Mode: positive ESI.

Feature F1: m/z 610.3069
strong, >10%: m/z 85.0289 [C4H5O2+] / 97.0287 [C5H5O2+] / 105.0185 [C3H5O4+] / 115.0392 [C5H7O3+] / 127.0390 [C6H7O3+] / 145.0495 [C6H9O4+] / 177.1637 [C13H21+] / 195.1743 [C13H23O+] / 213.1847 [C13H25O2+] / 231.0497 [C9H11O7+]
weak, <10%: m/z 69.0341 [C4H5O+] / 95.0861 [C7H11+] / 121.1012 [C9H13+] / 219.1014 [C13H15O3+] / 220.1052 / 249.0599 [C9H13O8+] / 327.0712 [C14H15O9+] / 345.0811
C27H48NO14+; most likely C27H44O14 as [M+NH4]+. No structure assigned. Elutes at 4.9 min.

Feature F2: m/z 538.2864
strong, >10%: m/z 115.0392 [C5H7O3+] / 133.0497 [C5H9O4+] / 133.1013 [C10H13+] / 151.1116 / 167.1430 / 173.1325 [C13H17+] / 191.1429 [C13H19O+] / 209.1535 [C13H21O2+] / 227.1639 [C13H23O3+]
weak, <10%: m/z 69.0341 [C4H5O+] / 83.0496 [C5H7O+] / 87.0444 [C4H7O2+] / 97.0288 [C5H5O2+] / 109.1014 [C8H13+] / 121.1015 [C9H13+] / 147.1171 / 153.0912 [C9H13O2+] / 227.1292
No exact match. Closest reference: a known compound, CC1CCC2(O1)C(C)(C)CC(OC1OC(COC3OCC(O)(CO)C3O)C(O)C(O)C1O)CC2(C)O ([M+NH4]+ 540.3015), shifted by -2.0157 (-H2). So [M+NH4]+ of C24H40O12. Treat the relationship as a lead only. Elutes at 3.9 min.

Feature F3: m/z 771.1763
strong, >10%: m/z 147.0440 [C9H7O2+] / 287.0547 [C15H11O6+] / 463.0866 [C21H19O12+]
weak, <10%: m/z 291.0860 [C15H15O6+]
C36H35O19+; most likely C36H34O19 as [M+H]+. No structure assigned. Likely class: Flavonoids. Elutes at 5.0 min.
Ranked candidates for C36H34O19 [M+H]+: O=C(C=Cc1ccc(O)cc1)OCC1OC(Oc2c(-c3ccc(O)cc3)oc3cc(OC4OC(C(=O)O)C(O)C(O)C4O)cc(O)c3c2=O)C(O)C(O)C1O (in silico) 10%; something else 90%

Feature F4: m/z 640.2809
strong, >10%: m/z 85.0288 [C4H5O2+] / 105.0185 [C3H5O4+] / 127.0390 [C6H7O3+] / 131.0492 [C9H7O+] / 135.1167 [C10H15+] / 163.0750 [C10H11O2+] / 177.1273 [C12H17O+] / 195.1378 [C12H19O2+] / 287.0535 [C15H11O6+] / 288.0587 / 301.0700 [C16H13O6+] / 302.0737
weak, <10%: m/z 97.0286 [C5H5O2+] / 109.0286 [C6H5O2+] / 125.0595 [C7H9O2+] / 145.0493 [C6H9O4+] / 159.0290 [C6H7O5+] / 231.0499 [C9H11O7+]
Best ion formula, uncertain: C27H46NO16+. Elutes at 4.6 min.

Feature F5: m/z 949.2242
strong, >10%: m/z 147.0439 [C9H7O2+] / 303.0497 [C15H11O7+] / 479.0816 [C21H19O13+] / 611.1385 [C30H27O14+] / 641.1338 [C27H29O18+]
weak, <10%: m/z 291.0860 [C15H15O6+] / 309.0962 [C15H17O7+]
C42H45O25+; most likely C42H44O25 as [M+H]+. No structure assigned. Likely class: Flavonoids. Elutes at 4.1 min.

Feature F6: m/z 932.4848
strong, >10%: m/z 85.0290 [C4H5O2+] / 105.0186 [C3H5O4+] / 109.0288 [C6H5O2+] / 127.0390 [C6H7O3+] / 145.0494 [C6H9O4+] / 173.1326 [C13H17+] / 187.1481 [C14H19+] / 191.1431 [C13H19O+] / 201.1637 [C15H21+] / 205.1585 [C14H21O+] / 231.0494 [C9H11O7+] / 249.0600 [C9H13O8+] / 405.3148 [C29H41O+] / 423.3248 [C29H43O2+] / 433.3095 [C30H41O2+] / 441.3354 [C29H45O3+] / 451.3203 [C30H43O3+] / 469.3314 [C30H45O4+]
C45H74NO19+; most likely C45H70O19 as [M+NH4]+. No structure assigned. Elutes at 5.1 min.

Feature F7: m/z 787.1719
strong, >10%: m/z 147.0439 [C9H7O2+] / 293.1055 / 303.0496 [C15H11O7+] / 413.1477 / 431.1585 / 479.0815 [C21H19O13+] / 641.1342 [C27H29O18+]
weak, <10%: m/z 291.0861 [C15H15O6+] / 311.1162 / 611.1397 [C30H27O14+]
C36H35O20+; most likely C36H34O20 as [M+H]+. No structure assigned. Likely class: Flavonoids. Elutes at 4.9 min.

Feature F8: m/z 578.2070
strong, >10%: m/z 121.0285 [C7H5O2+] / 265.0706 [C13H13O6+] / 283.0810 [C13H15O7+]
weak, <10%: m/z 85.0288 [C4H5O2+] / 109.0288 [C6H5O2+] / 139.0389 [C7H7O3+] / 141.0184 [C6H5O4+] / 181.0497 [C9H9O4+] / 247.0599 [C13H11O5+] / 297.0598 [C13H13O8+] / 441.1009 / 459.1117 [C19H23O13+]
C24H36NO15+; most likely C24H32O15 as [M+NH4]+. No structure assigned. Elutes at 4.1 min.

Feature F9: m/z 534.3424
strong, >10%: m/z 278.1382 [C15H20NO4+] / 516.3318 [C30H46NO6+ loss of H2O] / 534.3421 [C30H48NO7+ precursor]
weak, <10%: m/z 104.0708 [C4H10NO2+] / 133.1012 [C10H13+] / 193.0857 [C11H13O3+] / 253.1958 [C19H25+] / 260.1269 [C15H18NO3+] / 264.1236 [C14H18NO4+] / 271.2061 [C19H27O+] / 292.1534 [C16H22NO4+] / 310.1649 [C16H24NO5+] / 338.0151 / 458.2943 / 466.2934 [C29H40NO4+ loss of CH8O3] / 484.3031 / 486.3221 [C29H44NO5+ loss of CH4O2] / 498.3227 [C30H44NO5+ loss of 2 H2O]
Best ion formula, uncertain: C30H48NO7+. Elutes at 4.6 min.

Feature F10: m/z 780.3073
strong, >10%: m/z 131.0492 [C9H7O+] / 151.0387 [C8H7O3+] / 163.0753 [C10H11O2+] / 167.0703 [C9H11O3+] / 179.0704 [C10H11O3+] / 203.0702 [C12H11O3+] / 207.0654 [C11H11O4+] / 219.0648 [C12H11O4+] / 221.0807 [C12H13O4+] / 237.0754 [C12H13O5+] / 279.0862 [C14H15O6+] / 317.1020 [C17H17O6+] / 355.1178 [C20H19O6+] / 385.1282 [C21H21O7+] / 403.1388 [C21H23O8+]
weak, <10%: m/z 153.0549 [C8H9O3+] / 289.1069 [C16H17O5+] / 371.1127 [C20H19O7+]
C37H50NO17+; most likely C37H46O17 as [M+NH4]+. No structure assigned. Likely class: Lignan glycosides. Elutes at 4.8 min.

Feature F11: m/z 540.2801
strong, >10%: m/z 128.0706 [C6H10NO2+] / 133.1012 [C10H13+] / 137.0960 [C9H13O+] / 188.0916 [C8H14NO4+] / 191.1430 [C13H19O+] / 313.1428 / 314.1226 [C14H20NO7+] / 331.1534 [C19H23O5+] / 332.1335 [C14H22NO8+] / 350.1441 [C14H24NO9+] / 540.2800 [C27H42NO10+ precursor]
weak, <10%: m/z 127.0388 [C6H7O3+] / 135.0806 [C9H11O+] / 149.1322 [C11H17+] / 151.0750 [C9H11O2+] / 187.0599 [C8H11O5+] / 287.1268 [C17H19O4+] / 296.1126 [C14H18NO6+]
Level 4: C27H42NO10+. Elutes at 4.6 min.

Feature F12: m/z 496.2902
strong, >10%: m/z 84.0812 [C5H10N+] / 306.1540 [C13H24NO7+] / 496.2904 [C26H42NO8+ precursor]
weak, <10%: m/z 97.0045 / 112.9735 / 133.1013 [C10H13+] / 135.0803 [C9H11O+] / 137.0962 [C9H13O+] / 144.1019 [C7H14NO2+] / 191.1426 [C13H19O+] / 288.1434 [C13H22NO6+] / 334.8029 / 334.8359 / 409.1535
Ion formula C26H42NO8+; adduct and structure open. Elutes at 4.6 min.

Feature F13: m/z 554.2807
strong, >10%: m/z 85.0289 [C4H5O2+] / 135.1168 [C10H15+] / 145.0495 [C6H9O4+] / 177.1273 [C12H17O+] / 195.1378 [C12H19O2+]
weak, <10%: m/z 97.0288 [C5H5O2+] / 125.0598 [C7H9O2+] / 127.0391 [C6H7O3+] / 139.0753 [C8H11O2+] / 163.0599 [C6H11O5+] / 213.1484 [C12H21O3+]
C24H44NO13+; most likely C24H40O13 as [M+NH4]+. No structure assigned. Elutes at 4.4 min.

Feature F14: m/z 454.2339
strong, >10%: m/z 198.1236 [C9H16N3O2+] / 199.0755 [C13H11O2+] / 238.1545 [C12H20N3O2+] / 436.2231 [C25H30N3O4+ loss of H2O] / 454.2336 [C25H32N3O5+ precursor]
weak, <10%: m/z 72.0814 [C4H10N+] / 82.0656 [C5H8N+] / 129.1387 [C7H17N2+] / 155.1177 [C8H15N2O+] / 237.0904 [C16H13O2+] / 255.1573 / 256.1639 / 265.0857 [C17H13O3+] / 332.1972 [C18H26N3O3+] / 342.1831 [C21H26O4+•] / 410.2440 [C24H32N3O3+ loss of CO2] / 426.2376 [C24H32N3O4+ loss of CO] / 437.2086 [C25H29N2O5+ loss of NH3]
C25H32N3O5+; most likely C25H31N3O5 as [M+H]+. No structure assigned. Elutes at 3.6 min.

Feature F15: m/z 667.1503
strong, >10%: m/z 287.0548 [C15H11O6+] / 301.0703 [C16H13O6+] / 463.0870 [C21H19O12+]
Ion formula C29H31O18+; adduct and structure open. Elutes at 4.7 min.

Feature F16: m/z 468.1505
strong, >10%: m/z 121.0286 [C7H5O2+] / 139.0389 [C7H7O3+] / 265.0703 [C13H13O6+] / 283.0810 [C13H15O7+]
weak, <10%: m/z 97.0287 [C5H5O2+] / 109.0287 [C6H5O2+] / 127.0391 [C6H7O3+]
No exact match. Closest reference: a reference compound, COc1cc(C(=O)O)ccc1OC1OC(COC(=O)c2ccc(O)c(O)c2)C(O)C(O)C1O ([M+NH4]+ 484.1450), shifted by -15.9949 (-O). That gives C21H22O11 ([M+NH4]+). Suggests one oxygen fewer (a deoxy form). Elutes at 4.6 min.

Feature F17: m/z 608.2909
strong, >10%: m/z 133.1012 [C10H13+] / 175.1480 [C13H19+] / 193.1586 [C13H21O+]
weak, <10%: m/z 95.0860 [C7H11+] / 109.1014 [C8H13+] / 119.0857 [C9H11+] / 135.1167 [C10H15+] / 137.0960 [C9H13O+] / 562.1669
C27H46NO14+; most likely C27H42O14 as [M+NH4]+. No structure assigned. Elutes at 4.7 min.

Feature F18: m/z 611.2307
strong, >10%: m/z 403.0842 [C14H20NaO12+] / 567.2410 [C26H40NaO12+ loss of CO2] / 611.2305 [C27H40NaO14+ precursor]
weak, <10%: m/z 231.1355 [C13H20NaO2+] / 303.0500 [C15H11O7+] / 359.0944 [C13H20NaO10+] / 377.1056 [C13H22NaO11+] / 385.0738 [C14H18NaO11+] / 421.0957 / 507.2193 [C24H36NaO10+] / 525.2302 [C24H38NaO11+ loss of C3H2O3] / 549.2286 [C26H38NaO11+ loss of CH2O3]
C27H40NaO14+; most likely C27H40O14 as [M+Na]+. No structure assigned. Elutes at 4.9 min.
Ranked candidates for C27H40O14 [M+Na]+: CC1=CC(=O)CC(C)(C)C1C=CC(C)OC1OC(COC(=O)CC(=O)O)C(O)C(O)C1OC1OCC(O)(CO)C1O (in silico) 20%; something else 80%

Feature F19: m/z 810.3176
strong, >10%: m/z 131.0491 [C9H7O+] / 151.0390 [C8H7O3+] / 163.0751 [C10H11O2+] / 167.0701 [C9H11O3+] / 177.0543 [C10H9O3+] / 181.0859 [C10H13O3+] / 207.0652 [C11H11O4+] / 209.0806 [C11H13O4+] / 219.0652 [C12H11O4+] / 221.0805 [C12H13O4+] / 403.1387 [C21H23O8+]
weak, <10%: m/z 149.0598 [C9H9O2+] / 179.0704 [C10H11O3+] / 203.0701 [C12H11O3+] / 279.0868 [C14H15O6+] / 289.1067 [C16H17O5+] / 317.1024 [C17H17O6+] / 355.1175 [C20H19O6+]
C38H52NO18+; most likely C38H48O18 as [M+NH4]+. No structure assigned. Likely class: Lignan glycosides. Elutes at 4.7 min.

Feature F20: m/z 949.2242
strong, >10%: m/z 147.0439 [C9H7O2+] / 303.0496 [C15H11O7+] / 479.0816 [C21H19O13+] / 641.1338 [C27H29O18+]
weak, <10%: m/z 787.1702 [C36H35O20+]
C42H45O25+; most likely C42H44O25 as [M+H]+. No structure assigned. Elutes at 4.6 min.

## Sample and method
Species: Salvia verticillata
MS platform: Orbitrap Fusion
This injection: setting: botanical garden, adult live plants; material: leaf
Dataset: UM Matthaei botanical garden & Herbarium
